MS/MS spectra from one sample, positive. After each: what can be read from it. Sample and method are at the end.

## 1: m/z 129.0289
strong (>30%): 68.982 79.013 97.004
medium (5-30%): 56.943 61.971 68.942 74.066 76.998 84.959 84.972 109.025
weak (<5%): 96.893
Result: Unassigned. Retention time: 782 s.

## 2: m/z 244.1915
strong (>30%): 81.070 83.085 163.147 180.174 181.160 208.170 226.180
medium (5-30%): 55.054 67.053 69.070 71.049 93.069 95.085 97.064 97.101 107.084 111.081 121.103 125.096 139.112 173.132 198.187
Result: Peaks explained: 226.180 C13H24NO2+, 208.170 C13H22NO+, 180.174 C12H22N+, 81.070 C6H9+. Ion C13H26NO3+, likely [M+H]+ of C13H25NO3; structure open. Retention time: 791 s.
Ranked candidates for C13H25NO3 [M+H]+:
  13-amino-13-oxotridecanoic acid, NC(=O)CCCCCCCCCCCC(=O)O (in silico): 0.21
  not listed: 0.79

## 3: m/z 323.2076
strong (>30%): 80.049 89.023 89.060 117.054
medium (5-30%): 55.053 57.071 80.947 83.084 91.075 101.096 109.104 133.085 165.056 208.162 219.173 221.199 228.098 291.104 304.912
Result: The ion is C15H31O7+. This ion alone may not settle the call. Retention time: 793 s.

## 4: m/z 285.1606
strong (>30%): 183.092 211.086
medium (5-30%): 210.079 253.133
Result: Fragments: 253.133 C16H17N2O+, 211.086 C13H11N2O+, 183.092 C12H11N2+. Ion C17H21N2O2+, likely [M+H]+ of C17H20N2O2; structure open. Retention time: 876 s.

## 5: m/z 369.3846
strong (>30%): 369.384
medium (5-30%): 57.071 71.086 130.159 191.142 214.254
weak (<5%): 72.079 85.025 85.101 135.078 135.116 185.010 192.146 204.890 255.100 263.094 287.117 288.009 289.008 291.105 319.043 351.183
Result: Fragments: 214.254 C14H32N+, 130.159 C8H20N+, 57.071 C4H9+. The ion is C23H49N2O+. Retention time: 883 s.
Ranked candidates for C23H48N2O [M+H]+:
  Stearamidopropyl dimethylamine, CCCCCCCCCCCCCCCCCC(=O)NCCCN(C)C: 0.07
  1-octyl-3-tetradecylurea, CCCCCCCCCCCCCCNC(=O)NCCCCCCCC: 0.06
  not listed: 0.87

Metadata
Species: Mus musculus
MS platform: 6545 Q-TOF LC/MS
Extract: chloroform-methanol-water (1:3:1)
Treatment: no ARDS, untreated
Material: bronchoalveolar lavage fluid
Latitude and longitude as deposited: 40.00 N, 83.02 W
Health: healthy
Project: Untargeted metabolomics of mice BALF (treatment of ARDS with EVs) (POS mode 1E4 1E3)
